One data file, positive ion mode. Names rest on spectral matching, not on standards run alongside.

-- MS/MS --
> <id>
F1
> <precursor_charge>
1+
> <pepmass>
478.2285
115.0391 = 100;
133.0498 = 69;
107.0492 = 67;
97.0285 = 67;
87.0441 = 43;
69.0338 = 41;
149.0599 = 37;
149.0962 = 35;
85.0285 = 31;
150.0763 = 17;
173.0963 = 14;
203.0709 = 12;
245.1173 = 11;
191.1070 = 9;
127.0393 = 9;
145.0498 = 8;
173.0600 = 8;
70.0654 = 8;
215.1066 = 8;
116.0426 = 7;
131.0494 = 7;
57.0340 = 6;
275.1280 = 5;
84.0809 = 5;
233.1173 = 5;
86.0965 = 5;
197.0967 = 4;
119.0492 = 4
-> The ion is C21H36NO11+. Class: Fatty Acyls. Estimated probability 1.00. RT = 2.6 min.
Assigned peaks: 245.1173 = C15H17O3+; 233.1173 = C14H17O3+; 215.1066 = C14H15O2+; 203.0709 = C12H11O3+; 197.0967 = C14H13O+; 191.1070 = C12H15O2+; 173.0963 = C12H13O+; 173.0600 = C11H9O2+; 150.0763 = C5H12NO4+; 149.0962 = C10H13O+; 149.0599 = C9H9O2+; 145.0498 = C6H9O4+; 133.0498 = C5H9O4+; 131.0494 = C9H7O+; 127.0393 = C6H7O3+; 119.0492 = C8H7O+; 115.0391 = C5H7O3+; 107.0492 = C7H7O+; 97.0285 = C5H5O2+; 87.0441 = C4H7O2+; 85.0285 = C4H5O2+; 69.0338 = C4H5O+; 57.0340 = C3H5O+

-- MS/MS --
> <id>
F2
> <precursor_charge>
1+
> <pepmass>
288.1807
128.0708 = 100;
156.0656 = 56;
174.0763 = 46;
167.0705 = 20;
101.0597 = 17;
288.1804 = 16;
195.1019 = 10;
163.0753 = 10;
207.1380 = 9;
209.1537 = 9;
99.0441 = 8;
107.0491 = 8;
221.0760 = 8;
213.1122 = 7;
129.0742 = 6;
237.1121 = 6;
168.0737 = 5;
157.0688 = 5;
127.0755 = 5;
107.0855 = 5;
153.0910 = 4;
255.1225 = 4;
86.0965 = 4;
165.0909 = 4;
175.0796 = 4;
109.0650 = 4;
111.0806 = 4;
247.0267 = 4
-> C14H26NO5+; most likely C14H25NO5 as [M+H]+. No structure assigned. Estimated probability 0.84. RT = 2.6 min.
Assigned peaks: 288.1804 = C14H26NO5+ precursor; 213.1122 = C11H17O4+ (loss of C3H9NO); 209.1537 = C13H21O2+ (loss of CH5NO3); 207.1380 = C13H19O2+ (loss of CH7NO3); 195.1019 = C11H15O3+ (loss of C3H11NO2); 174.0763 = C7H12NO4+; 156.0656 = C7H10NO3+; 153.0910 = C9H13O2+; 128.0708 = C6H10NO2+; 127.0755 = C7H11O2+; 107.0855 = C8H11+; 107.0491 = C7H7O+; 101.0597 = C5H9O2+; 99.0441 = C5H7O2+; 86.0965 = C5H12N+

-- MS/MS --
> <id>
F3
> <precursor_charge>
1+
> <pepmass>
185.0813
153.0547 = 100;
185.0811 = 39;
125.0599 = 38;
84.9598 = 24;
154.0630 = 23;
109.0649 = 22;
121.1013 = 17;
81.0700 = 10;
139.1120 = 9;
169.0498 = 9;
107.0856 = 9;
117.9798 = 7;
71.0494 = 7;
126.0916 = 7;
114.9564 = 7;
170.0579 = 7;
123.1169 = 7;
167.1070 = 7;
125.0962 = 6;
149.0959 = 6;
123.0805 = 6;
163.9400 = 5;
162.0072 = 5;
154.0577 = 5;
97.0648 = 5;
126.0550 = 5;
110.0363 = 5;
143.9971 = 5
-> C9H13O4+; most likely C9H12O4 as [M+H]+. No structure assigned. Estimated probability 0.92. RT = 2.7 min.
Structure candidates for C9H12O4 [M+H]+, most likely first: 26% 3,4,5-Trimethoxyphenol, COc1cc(O)cc(OC)c1OC; 14% 2,4,5-trimethoxyphenol, COc1cc(OC)c(OC)cc1O; 3% 2,4,6-Trimethoxyphenol, COc1cc(OC)c(O)c(OC)c1; 57% something else
Assigned peaks: 185.0811 = C9H13O4+ precursor; 169.0498 = C8H9O4+ (loss of CH4); 154.0630 = C8H10O3+•; 153.0547 = C8H9O3+ (loss of CH4O); 125.0599 = C7H9O2+ (loss of C2H4O2); 123.0805 = C8H11O+ (loss of CH2O3); 109.0649 = C7H9O+ (loss of C2H4O3); 107.0856 = C8H11+ (loss of CH2O4); 97.0648 = C6H9O+ (loss of C3H4O3); 81.0700 = C6H9+; 71.0494 = C4H7O+

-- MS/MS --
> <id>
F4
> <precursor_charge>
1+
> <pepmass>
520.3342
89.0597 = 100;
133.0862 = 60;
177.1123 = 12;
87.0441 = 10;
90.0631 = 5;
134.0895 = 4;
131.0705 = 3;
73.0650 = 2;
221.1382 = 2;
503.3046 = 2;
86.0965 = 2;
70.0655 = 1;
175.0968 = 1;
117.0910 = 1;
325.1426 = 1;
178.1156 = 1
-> undecaethylene glycol, C22H46O12, [M+NH4]+, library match (level 2). SMILES O(CCOCCO)CCOCCOCCOCCOCCOCCOCCOCCOCCO No standard was run, so an isomer is possible. Class: Organic oxygen compounds > Organooxygen compounds. RT = 2.7 min.
Assigned peaks: 221.1382 = C10H21O5+; 177.1123 = C8H17O4+; 175.0968 = C8H15O4+; 133.0862 = C6H13O3+; 131.0705 = C6H11O3+; 89.0597 = C4H9O2+; 87.0441 = C4H7O2+; 73.0650 = C4H9O+

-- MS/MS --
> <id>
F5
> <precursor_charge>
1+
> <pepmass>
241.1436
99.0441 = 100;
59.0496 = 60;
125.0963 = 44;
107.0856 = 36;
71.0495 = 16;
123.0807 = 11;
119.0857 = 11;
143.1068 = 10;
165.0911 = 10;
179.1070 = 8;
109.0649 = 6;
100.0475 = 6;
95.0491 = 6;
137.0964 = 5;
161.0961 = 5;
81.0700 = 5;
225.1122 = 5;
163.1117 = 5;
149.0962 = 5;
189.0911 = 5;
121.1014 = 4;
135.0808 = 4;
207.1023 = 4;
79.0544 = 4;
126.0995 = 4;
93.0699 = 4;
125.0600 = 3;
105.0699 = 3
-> C13H21O4+; most likely C13H20O4 as [M+H]+. No structure assigned. Estimated probability 0.85. RT = 2.7 min.
Structure candidates for C13H20O4 [M+H]+, most likely first: 13% 6,6-dimethylundecane-2,5,7,10-tetrone, CC(=O)CCC(=O)C(C)(C)C(=O)CCC(C)=O (in silico); 8% tridecane-2,5,9,12-tetrone, CC(=O)CCC(=O)CCCC(=O)CCC(C)=O; 3% CC12CCC3(OO1)C(C)(C)CCC(=O)C3(C)O2; 76% something else
Assigned peaks: 225.1122 = C12H17O4+ (loss of CH4); 207.1023 = C12H15O3+ (loss of CH6O); 189.0911 = C12H13O2+ (loss of CH8O2); 179.1070 = C11H15O2+ (loss of C2H6O2); 165.0911 = C10H13O2+ (loss of C3H8O2); 163.1117 = C11H15O+ (loss of C2H6O3); 161.0961 = C11H13O+ (loss of C2H8O3); 149.0962 = C10H13O+ (loss of C3H8O3); 143.1068 = C8H15O2+ (loss of C5H6O2); 137.0964 = C9H13O+; 135.0808 = C9H11O+; 125.0963 = C8H13O+; 123.0807 = C8H11O+; 121.1014 = C9H13+; 119.0857 = C9H11+; 109.0649 = C7H9O+; 107.0856 = C8H11+; 99.0441 = C5H7O2+; 95.0491 = C6H7O+; 81.0700 = C6H9+; 71.0495 = C4H7O+; 59.0496 = C3H7O+

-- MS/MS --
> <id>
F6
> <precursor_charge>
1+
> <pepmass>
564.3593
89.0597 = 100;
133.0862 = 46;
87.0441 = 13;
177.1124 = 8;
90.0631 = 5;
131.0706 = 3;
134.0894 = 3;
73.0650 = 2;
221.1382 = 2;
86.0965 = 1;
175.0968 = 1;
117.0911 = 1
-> Level 3: C24H50O13 | [M+NH4]+ | dodecaethylene glycol or isomer | OCCOCCOCCOCCOCCOCCOCCOCCOCCOCCOCCOCCO. Compound class: Organooxygen compounds. RT = 2.7 min.
Assigned peaks: 221.1382 = C10H21O5+; 177.1124 = C8H17O4+; 175.0968 = C8H15O4+; 133.0862 = C6H13O3+; 131.0706 = C6H11O3+; 117.0911 = C6H13O2+; 89.0597 = C4H9O2+; 87.0441 = C4H7O2+; 73.0650 = C4H9O+

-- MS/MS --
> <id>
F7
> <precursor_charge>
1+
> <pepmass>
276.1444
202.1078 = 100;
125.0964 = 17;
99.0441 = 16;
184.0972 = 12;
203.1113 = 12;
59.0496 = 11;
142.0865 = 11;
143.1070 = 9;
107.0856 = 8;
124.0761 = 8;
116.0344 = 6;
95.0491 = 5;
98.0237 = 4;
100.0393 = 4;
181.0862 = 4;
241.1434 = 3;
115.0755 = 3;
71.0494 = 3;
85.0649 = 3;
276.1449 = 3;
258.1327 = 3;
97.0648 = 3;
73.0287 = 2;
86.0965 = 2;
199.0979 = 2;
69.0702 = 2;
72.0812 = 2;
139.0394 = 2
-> C12H22NO6+; most likely C12H21NO6 as [M+H]+. No structure assigned. Estimated probability 0.89. RT = 2.8 min.
Assigned peaks: 276.1449 = C12H22NO6+ precursor; 202.1078 = C9H16NO4+ (loss of C3H6O2); 184.0972 = C9H14NO3+ (loss of C3H8O3); 143.1070 = C8H15O2+; 142.0865 = C7H12NO2+; 125.0964 = C8H13O+; 124.0761 = C7H10NO+; 116.0344 = C4H6NO3+; 107.0856 = C8H11+; 99.0441 = C5H7O2+; 98.0237 = C4H4NO2+; 95.0491 = C6H7O+; 59.0496 = C3H7O+

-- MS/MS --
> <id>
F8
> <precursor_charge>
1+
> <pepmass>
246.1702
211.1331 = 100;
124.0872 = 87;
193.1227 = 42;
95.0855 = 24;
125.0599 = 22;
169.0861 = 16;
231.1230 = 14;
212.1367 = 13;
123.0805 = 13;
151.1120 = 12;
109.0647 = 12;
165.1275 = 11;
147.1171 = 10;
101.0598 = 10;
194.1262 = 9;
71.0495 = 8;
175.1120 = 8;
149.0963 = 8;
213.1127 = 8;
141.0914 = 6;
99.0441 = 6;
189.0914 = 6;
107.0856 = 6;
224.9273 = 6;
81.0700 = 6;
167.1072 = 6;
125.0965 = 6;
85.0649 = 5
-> C12H24NO4+; most likely C12H20O4 as [M+NH4]+. No structure assigned. Estimated probability 0.98. RT = 2.8 min.
Assigned peaks: 211.1331 = C12H19O3+ (loss of H2O + NH3); 193.1227 = C12H17O2+ (loss of 2 H2O + NH3); 175.1120 = C12H15O+ (loss of H9NO3); 169.0861 = C9H13O3+ (loss of C3H11NO); 167.1072 = C10H15O2+ (loss of C2H9NO2); 165.1275 = C11H17O+ (loss of CH7NO3); 151.1120 = C10H15O+ (loss of C2H9NO3); 149.0963 = C10H13O+ (loss of C2H11NO3); 147.1171 = C11H15+ (loss of CH9NO4); 141.0914 = C8H13O2+; 125.0965 = C8H13O+; 125.0599 = C7H9O2+; 123.0805 = C8H11O+; 109.0647 = C7H9O+; 107.0856 = C8H11+; 101.0598 = C5H9O2+; 99.0441 = C5H7O2+; 95.0855 = C7H11+; 85.0649 = C5H9O+; 81.0700 = C6H9+; 71.0495 = C4H7O+

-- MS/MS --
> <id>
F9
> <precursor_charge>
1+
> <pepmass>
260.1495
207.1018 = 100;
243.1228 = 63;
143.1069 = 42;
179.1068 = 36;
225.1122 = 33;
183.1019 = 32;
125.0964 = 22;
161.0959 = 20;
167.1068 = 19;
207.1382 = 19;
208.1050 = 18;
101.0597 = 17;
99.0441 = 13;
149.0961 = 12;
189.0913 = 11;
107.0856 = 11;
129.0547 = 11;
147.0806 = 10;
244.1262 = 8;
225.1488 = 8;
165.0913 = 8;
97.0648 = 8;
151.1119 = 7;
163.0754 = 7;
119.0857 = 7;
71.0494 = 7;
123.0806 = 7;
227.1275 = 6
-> The ion is C12H22NO5+. Estimated probability 1.00. RT = 2.8 min.
Assigned peaks: 243.1228 = C12H19O5+ (loss of NH3); 225.1122 = C12H17O4+ (loss of H2O + NH3); 207.1018 = C12H15O3+ (loss of 2 H2O + NH3); 189.0913 = C12H13O2+ (loss of H9NO3); 183.1019 = C10H15O3+ (loss of C2H7NO2); 179.1068 = C11H15O2+ (loss of CH7NO3); 167.1068 = C10H15O2+ (loss of C2H7NO3); 165.0913 = C10H13O2+ (loss of C2H9NO3); 163.0754 = C10H11O2+ (loss of C2H11NO3); 161.0959 = C11H13O+ (loss of CH9NO4); 151.1119 = C10H15O+; 149.0961 = C10H13O+; 147.0806 = C10H11O+; 143.1069 = C8H15O2+; 129.0547 = C6H9O3+; 125.0964 = C8H13O+; 123.0806 = C8H11O+; 119.0857 = C9H11+; 107.0856 = C8H11+; 101.0597 = C5H9O2+; 99.0441 = C5H7O2+; 97.0648 = C6H9O+; 71.0494 = C4H7O+

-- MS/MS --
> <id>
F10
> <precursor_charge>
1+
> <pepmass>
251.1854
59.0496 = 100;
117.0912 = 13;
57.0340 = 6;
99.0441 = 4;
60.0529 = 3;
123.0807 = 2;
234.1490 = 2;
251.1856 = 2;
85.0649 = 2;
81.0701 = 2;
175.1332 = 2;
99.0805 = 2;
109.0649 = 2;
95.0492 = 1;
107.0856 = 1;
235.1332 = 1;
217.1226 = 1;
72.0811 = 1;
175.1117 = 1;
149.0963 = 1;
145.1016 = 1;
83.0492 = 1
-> C12H27O5+; most likely C12H26O5 as [M+H]+. No structure assigned. Class: Organooxygen compounds. Estimated probability 0.99. RT = 2.8 min.
Structure candidates for C12H26O5 [M+H]+, most likely first: 48% Tetrapropylene glycol, CC(O)COC(C)COC(C)COC(C)CO; 5% CC(O)COCC(C)OC(C)COCC(C)O; 4% 1-[2-[2-(2-hydroxypropoxy)propoxy]propoxy]propan-2-ol, CC(O)COCC(C)OCC(C)OCC(C)O; 4% CC(O)COC(C)COCC(C)OCC(C)O; 39% something else
Assigned peaks: 251.1856 = C12H27O5+ precursor; 117.0912 = C6H13O2+; 59.0496 = C3H7O+; 57.0340 = C3H5O+

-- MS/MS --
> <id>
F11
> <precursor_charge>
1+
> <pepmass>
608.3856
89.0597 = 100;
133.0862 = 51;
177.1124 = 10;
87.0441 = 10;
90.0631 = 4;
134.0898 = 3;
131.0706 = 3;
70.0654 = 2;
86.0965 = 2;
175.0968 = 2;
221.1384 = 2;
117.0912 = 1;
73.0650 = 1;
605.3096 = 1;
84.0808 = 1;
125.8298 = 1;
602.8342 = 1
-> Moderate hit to HO-PEG13-OH, OCCOCCOCCOCCOCCOCCOCCOCCOCCOCCOCCOCCOCCO; C26H54O14 as [M+NH4]+. The formula is firmer than the structure. RT = 2.8 min.
Assigned peaks: 221.1384 = C10H21O5+; 177.1124 = C8H17O4+; 133.0862 = C6H13O3+; 117.0912 = C6H13O2+; 89.0597 = C4H9O2+; 87.0441 = C4H7O2+; 73.0650 = C4H9O+

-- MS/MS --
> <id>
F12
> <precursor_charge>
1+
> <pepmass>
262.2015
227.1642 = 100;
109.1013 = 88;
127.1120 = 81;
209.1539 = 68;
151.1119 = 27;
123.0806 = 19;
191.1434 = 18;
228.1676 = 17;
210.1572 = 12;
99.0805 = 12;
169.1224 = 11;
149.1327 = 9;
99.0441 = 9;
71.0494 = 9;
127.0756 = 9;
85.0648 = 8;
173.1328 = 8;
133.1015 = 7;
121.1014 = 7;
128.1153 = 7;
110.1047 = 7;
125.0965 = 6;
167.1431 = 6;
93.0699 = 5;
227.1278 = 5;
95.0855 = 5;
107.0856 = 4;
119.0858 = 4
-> C13H28NO4+; most likely C13H24O4 as [M+NH4]+. No structure assigned. Estimated probability 0.99. RT = 2.8 min.
Structure candidates for C13H24O4 [M+NH4]+, most likely first: 11% CC(=O)CCC(O)C1(C)CCC(C(C)(C)O)O1; 89% something else
Assigned peaks: 227.1642 = C13H23O3+ (loss of H2O + NH3); 209.1539 = C13H21O2+ (loss of 2 H2O + NH3); 191.1434 = C13H19O+ (loss of H9NO3); 173.1328 = C13H17+ (loss of H11NO4); 169.1224 = C10H17O2+ (loss of C3H11NO2); 167.1431 = C11H19O+ (loss of C2H9NO3); 151.1119 = C10H15O+; 149.1327 = C11H17+; 133.1015 = C10H13+; 127.1120 = C8H15O+; 127.0756 = C7H11O2+; 125.0965 = C8H13O+; 123.0806 = C8H11O+; 121.1014 = C9H13+; 119.0858 = C9H11+; 109.1013 = C8H13+; 107.0856 = C8H11+; 99.0805 = C6H11O+; 99.0441 = C5H7O2+; 95.0855 = C7H11+; 93.0699 = C7H9+; 85.0648 = C5H9O+; 71.0494 = C4H7O+

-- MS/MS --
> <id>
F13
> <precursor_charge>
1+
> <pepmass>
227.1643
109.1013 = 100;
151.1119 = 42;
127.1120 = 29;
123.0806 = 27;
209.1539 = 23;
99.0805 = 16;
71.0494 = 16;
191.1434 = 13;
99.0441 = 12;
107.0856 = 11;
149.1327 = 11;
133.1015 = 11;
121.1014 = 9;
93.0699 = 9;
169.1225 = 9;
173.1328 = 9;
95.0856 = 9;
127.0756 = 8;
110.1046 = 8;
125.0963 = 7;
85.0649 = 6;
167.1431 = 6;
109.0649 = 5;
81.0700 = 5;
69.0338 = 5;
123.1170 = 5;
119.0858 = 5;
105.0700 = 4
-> The ion is C13H23O3+. Estimated probability 1.00. RT = 2.8 min.
Assigned peaks: 209.1539 = C13H21O2+ (loss of H2O); 191.1434 = C13H19O+ (loss of 2 H2O); 173.1328 = C13H17+ (loss of 3 H2O); 169.1225 = C10H17O2+ (loss of C3H6O); 167.1431 = C11H19O+ (loss of C2H4O2); 151.1119 = C10H15O+ (loss of C3H8O2); 149.1327 = C11H17+ (loss of C2H6O3); 133.1015 = C10H13+ (loss of C3H10O3); 127.1120 = C8H15O+; 127.0756 = C7H11O2+; 125.0963 = C8H13O+; 123.1170 = C9H15+; 123.0806 = C8H11O+; 121.1014 = C9H13+; 119.0858 = C9H11+; 109.1013 = C8H13+; 109.0649 = C7H9O+; 107.0856 = C8H11+; 105.0700 = C8H9+; 99.0805 = C6H11O+; 99.0441 = C5H7O2+; 95.0856 = C7H11+; 93.0699 = C7H9+; 85.0649 = C5H9O+; 81.0700 = C6H9+; 71.0494 = C4H7O+; 69.0338 = C4H5O+

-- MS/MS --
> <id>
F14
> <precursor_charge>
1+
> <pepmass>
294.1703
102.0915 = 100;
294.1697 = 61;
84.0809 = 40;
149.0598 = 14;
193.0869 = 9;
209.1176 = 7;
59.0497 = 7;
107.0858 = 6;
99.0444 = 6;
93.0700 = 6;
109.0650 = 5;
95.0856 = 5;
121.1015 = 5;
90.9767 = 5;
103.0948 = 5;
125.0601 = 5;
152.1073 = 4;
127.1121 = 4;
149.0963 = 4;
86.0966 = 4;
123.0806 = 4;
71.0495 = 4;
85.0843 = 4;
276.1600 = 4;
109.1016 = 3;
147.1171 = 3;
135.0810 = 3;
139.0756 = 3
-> The ion is C16H24NO4+. Estimated probability 0.99. RT = 2.8 min.
Assigned peaks: 294.1697 = C16H24NO4+ precursor; 209.1176 = C12H17O3+ (loss of C4H7NO); 193.0869 = C11H13O3+; 152.1073 = C9H14NO+; 149.0598 = C9H9O2+; 125.0601 = C7H9O2+; 121.1015 = C9H13+; 109.0650 = C7H9O+; 107.0858 = C8H11+; 102.0915 = C5H12NO+; 99.0444 = C5H7O2+; 95.0856 = C7H11+; 93.0700 = C7H9+; 84.0809 = C5H10N+; 59.0497 = C3H7O+

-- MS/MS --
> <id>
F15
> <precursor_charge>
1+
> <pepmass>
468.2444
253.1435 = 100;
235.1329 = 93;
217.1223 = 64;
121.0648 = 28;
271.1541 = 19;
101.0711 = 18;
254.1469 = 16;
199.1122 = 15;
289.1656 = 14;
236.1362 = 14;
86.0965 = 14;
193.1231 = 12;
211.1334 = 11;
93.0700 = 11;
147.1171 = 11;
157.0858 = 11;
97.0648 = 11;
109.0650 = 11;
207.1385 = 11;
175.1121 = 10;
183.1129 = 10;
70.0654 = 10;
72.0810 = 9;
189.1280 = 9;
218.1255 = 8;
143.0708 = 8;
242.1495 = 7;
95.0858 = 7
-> C20H38NO11+; most likely C20H34O11 as [M+NH4]+. No structure assigned. Estimated probability 0.95. RT = 2.8 min.
Assigned peaks: 289.1656 = C14H25O6+; 271.1541 = C14H23O5+; 253.1435 = C14H21O4+; 235.1329 = C14H19O3+; 217.1223 = C14H17O2+; 211.1334 = C12H19O3+; 207.1385 = C13H19O2+; 199.1122 = C14H15O+; 193.1231 = C12H17O2+; 189.1280 = C13H17O+; 175.1121 = C12H15O+; 157.0858 = C8H13O3+; 147.1171 = C11H15+; 143.0708 = C7H11O3+; 121.0648 = C8H9O+; 109.0650 = C7H9O+; 97.0648 = C6H9O+; 95.0858 = C7H11+; 93.0700 = C7H9+

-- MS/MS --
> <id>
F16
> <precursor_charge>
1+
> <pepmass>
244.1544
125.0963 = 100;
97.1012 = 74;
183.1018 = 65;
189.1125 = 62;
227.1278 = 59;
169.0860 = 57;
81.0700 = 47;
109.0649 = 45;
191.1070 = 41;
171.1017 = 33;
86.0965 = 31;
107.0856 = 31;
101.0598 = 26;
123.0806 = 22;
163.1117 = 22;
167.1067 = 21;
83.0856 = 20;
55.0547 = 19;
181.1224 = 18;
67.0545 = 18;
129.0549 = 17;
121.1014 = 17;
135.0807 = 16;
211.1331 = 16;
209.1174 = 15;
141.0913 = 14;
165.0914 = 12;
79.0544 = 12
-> The ion is C12H22NO4+. Estimated probability 1.00. RT = 2.9 min.
Assigned peaks: 227.1278 = C12H19O4+ (loss of NH3); 209.1174 = C12H17O3+ (loss of H2O + NH3); 191.1070 = C12H15O2+ (loss of 2 H2O + NH3); 189.1125 = C9H17O4+ (loss of C3H5N); 183.1018 = C10H15O3+ (loss of C2H7NO); 181.1224 = C11H17O2+ (loss of CH5NO2); 171.1017 = C9H15O3+ (loss of C3H7NO); 169.0860 = C9H13O3+ (loss of C3H9NO); 167.1067 = C10H15O2+ (loss of C2H7NO2); 165.0914 = C10H13O2+ (loss of C2H9NO2); 163.1117 = C11H15O+ (loss of CH7NO3); 141.0913 = C8H13O2+; 135.0807 = C9H11O+; 129.0549 = C6H9O3+; 125.0963 = C8H13O+; 123.0806 = C8H11O+; 121.1014 = C9H13+; 109.0649 = C7H9O+; 107.0856 = C8H11+; 101.0598 = C5H9O2+; 97.1012 = C7H13+; 83.0856 = C6H11+; 81.0700 = C6H9+; 79.0544 = C6H7+; 67.0545 = C5H7+; 55.0547 = C4H7+

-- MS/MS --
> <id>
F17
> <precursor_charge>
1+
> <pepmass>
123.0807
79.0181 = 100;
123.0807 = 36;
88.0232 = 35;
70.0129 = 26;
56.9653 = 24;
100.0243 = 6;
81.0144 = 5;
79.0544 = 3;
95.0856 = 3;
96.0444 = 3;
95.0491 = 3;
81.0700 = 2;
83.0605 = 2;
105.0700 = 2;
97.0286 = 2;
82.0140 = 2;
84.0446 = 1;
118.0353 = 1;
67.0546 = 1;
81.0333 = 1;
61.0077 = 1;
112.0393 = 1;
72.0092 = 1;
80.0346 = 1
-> C8H11O+; most likely C8H10O as [M+H]+. No structure assigned. Estimated probability 0.99. RT = 2.9 min.
Assigned peaks: 123.0807 = C8H11O+ precursor; 79.0181 = C5H3O+ (loss of C3H8)

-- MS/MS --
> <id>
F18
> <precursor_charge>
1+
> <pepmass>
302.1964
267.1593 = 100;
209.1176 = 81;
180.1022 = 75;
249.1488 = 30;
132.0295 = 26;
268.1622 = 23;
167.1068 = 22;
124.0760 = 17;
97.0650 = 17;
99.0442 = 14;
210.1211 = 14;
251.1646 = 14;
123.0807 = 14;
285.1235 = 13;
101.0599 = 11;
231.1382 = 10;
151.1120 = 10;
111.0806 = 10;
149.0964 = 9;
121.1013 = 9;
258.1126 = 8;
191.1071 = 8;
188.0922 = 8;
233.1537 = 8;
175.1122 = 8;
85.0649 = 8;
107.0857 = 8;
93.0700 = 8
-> The ion is C15H28NO5+. Estimated probability 0.99. RT = 3.0 min.
Assigned peaks: 267.1593 = C15H23O4+ (loss of H2O + NH3); 249.1488 = C15H21O3+ (loss of 2 H2O + NH3); 231.1382 = C15H19O2+ (loss of H9NO3); 209.1176 = C12H17O3+ (loss of C3H11NO2); 191.1071 = C12H15O2+; 188.0922 = C8H14NO4+; 175.1122 = C12H15O+; 167.1068 = C10H15O2+; 151.1120 = C10H15O+; 149.0964 = C10H13O+; 123.0807 = C8H11O+; 121.1013 = C9H13+; 111.0806 = C7H11O+; 107.0857 = C8H11+; 101.0599 = C5H9O2+; 99.0442 = C5H7O2+; 97.0650 = C6H9O+; 93.0700 = C7H9+; 85.0649 = C5H9O+

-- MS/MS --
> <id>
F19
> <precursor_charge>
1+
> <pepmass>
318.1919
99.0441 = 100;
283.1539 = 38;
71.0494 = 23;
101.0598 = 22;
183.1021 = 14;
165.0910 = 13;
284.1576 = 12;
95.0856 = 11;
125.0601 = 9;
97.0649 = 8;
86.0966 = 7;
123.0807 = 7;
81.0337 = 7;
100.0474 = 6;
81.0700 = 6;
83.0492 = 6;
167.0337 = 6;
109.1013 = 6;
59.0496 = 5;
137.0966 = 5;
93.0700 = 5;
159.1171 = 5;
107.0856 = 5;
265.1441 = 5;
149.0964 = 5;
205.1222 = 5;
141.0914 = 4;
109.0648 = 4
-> C15H28NO6+; most likely C15H24O6 as [M+NH4]+. No structure assigned. Estimated probability 0.92. RT = 3.0 min.
Assigned peaks: 283.1539 = C15H23O5+ (loss of H2O + NH3); 265.1441 = C15H21O4+ (loss of 2 H2O + NH3); 205.1222 = C13H17O2+; 183.1021 = C10H15O3+; 167.0337 = C8H7O4+; 165.0910 = C10H13O2+; 159.1171 = C12H15+; 149.0964 = C10H13O+; 141.0914 = C8H13O2+; 137.0966 = C9H13O+; 125.0601 = C7H9O2+; 123.0807 = C8H11O+; 109.1013 = C8H13+; 109.0648 = C7H9O+; 107.0856 = C8H11+; 101.0598 = C5H9O2+; 99.0441 = C5H7O2+; 97.0649 = C6H9O+; 95.0856 = C7H11+; 93.0700 = C7H9+; 83.0492 = C5H7O+; 81.0700 = C6H9+; 81.0337 = C5H5O+; 71.0494 = C4H7O+; 59.0496 = C3H7O+

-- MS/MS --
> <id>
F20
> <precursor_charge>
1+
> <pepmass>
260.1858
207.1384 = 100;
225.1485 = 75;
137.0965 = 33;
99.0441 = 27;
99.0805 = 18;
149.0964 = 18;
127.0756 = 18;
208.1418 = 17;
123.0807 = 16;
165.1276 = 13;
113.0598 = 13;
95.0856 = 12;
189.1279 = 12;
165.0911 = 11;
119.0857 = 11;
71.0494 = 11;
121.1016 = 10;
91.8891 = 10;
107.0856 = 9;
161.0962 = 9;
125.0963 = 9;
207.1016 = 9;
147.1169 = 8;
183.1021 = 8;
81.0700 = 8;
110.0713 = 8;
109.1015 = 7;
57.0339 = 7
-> C13H26NO4+; most likely C13H22O4 as [M+NH4]+. No structure assigned. Estimated probability 0.95. RT = 3.0 min.
Assigned peaks: 225.1485 = C13H21O3+ (loss of H2O + NH3); 207.1384 = C13H19O2+ (loss of 2 H2O + NH3); 189.1279 = C13H17O+ (loss of H9NO3); 183.1021 = C10H15O3+ (loss of C3H11NO); 165.1276 = C11H17O+ (loss of C2H9NO3); 165.0911 = C10H13O2+ (loss of C3H13NO2); 161.0962 = C11H13O+ (loss of C2H13NO3); 149.0964 = C10H13O+; 147.1169 = C11H15+; 137.0965 = C9H13O+; 127.0756 = C7H11O2+; 125.0963 = C8H13O+; 123.0807 = C8H11O+; 121.1016 = C9H13+; 119.0857 = C9H11+; 113.0598 = C6H9O2+; 109.1015 = C8H13+; 107.0856 = C8H11+; 99.0805 = C6H11O+; 99.0441 = C5H7O2+; 95.0856 = C7H11+; 81.0700 = C6H9+; 71.0494 = C4H7O+; 57.0339 = C3H5O+

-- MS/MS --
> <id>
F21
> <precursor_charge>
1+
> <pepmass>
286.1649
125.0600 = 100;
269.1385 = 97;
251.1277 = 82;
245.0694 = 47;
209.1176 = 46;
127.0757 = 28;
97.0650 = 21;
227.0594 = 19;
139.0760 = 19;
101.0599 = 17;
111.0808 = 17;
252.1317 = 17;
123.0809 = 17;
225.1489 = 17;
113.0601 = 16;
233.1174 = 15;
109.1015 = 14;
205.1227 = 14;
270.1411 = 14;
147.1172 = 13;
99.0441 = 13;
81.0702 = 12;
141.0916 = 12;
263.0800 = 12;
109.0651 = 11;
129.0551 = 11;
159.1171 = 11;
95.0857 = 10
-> The ion is C14H24NO5+. Estimated probability 1.00. RT = 3.0 min.
Assigned peaks: 269.1385 = C14H21O5+ (loss of NH3); 251.1277 = C14H19O4+ (loss of H2O + NH3); 233.1174 = C14H17O3+ (loss of 2 H2O + NH3); 225.1489 = C13H21O3+ (loss of CH3NO2); 209.1176 = C12H17O3+ (loss of C2H7NO2); 205.1227 = C13H17O2+ (loss of CH7NO3); 159.1171 = C12H15+; 147.1172 = C11H15+; 141.0916 = C8H13O2+; 139.0760 = C8H11O2+; 129.0551 = C6H9O3+; 127.0757 = C7H11O2+; 125.0600 = C7H9O2+; 123.0809 = C8H11O+; 113.0601 = C6H9O2+; 111.0808 = C7H11O+; 109.1015 = C8H13+; 109.0651 = C7H9O+; 101.0599 = C5H9O2+; 99.0441 = C5H7O2+; 97.0650 = C6H9O+; 95.0857 = C7H11+; 81.0702 = C6H9+

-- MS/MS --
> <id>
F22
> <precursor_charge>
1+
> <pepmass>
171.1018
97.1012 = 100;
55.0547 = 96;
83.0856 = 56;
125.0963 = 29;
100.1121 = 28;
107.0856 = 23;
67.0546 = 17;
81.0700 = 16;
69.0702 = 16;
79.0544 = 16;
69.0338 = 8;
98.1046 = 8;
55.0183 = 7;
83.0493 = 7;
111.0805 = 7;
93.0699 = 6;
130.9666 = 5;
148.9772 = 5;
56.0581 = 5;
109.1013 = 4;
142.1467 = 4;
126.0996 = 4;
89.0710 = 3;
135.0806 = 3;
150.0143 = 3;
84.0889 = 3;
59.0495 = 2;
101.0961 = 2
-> The ion is C9H15O3+. Class: Lactones. Estimated probability 1.00. RT = 3.0 min.
Assigned peaks: 125.0963 = C8H13O+ (loss of CH2O2); 111.0805 = C7H11O+ (loss of C2H4O2); 109.1013 = C8H13+ (loss of CH2O3); 107.0856 = C8H11+ (loss of CH2O2 + H2O); 97.1012 = C7H13+ (loss of C2H2O3); 93.0699 = C7H9+ (loss of C2H6O3); 83.0856 = C6H11+ (loss of C3H4O3); 83.0493 = C5H7O+ (loss of C4H8O2); 81.0700 = C6H9+ (loss of C3H6O3); 79.0544 = C6H7+ (loss of C3H8O3); 69.0702 = C5H9+; 69.0338 = C4H5O+; 67.0546 = C5H7+; 55.0547 = C4H7+; 55.0183 = C3H3O+
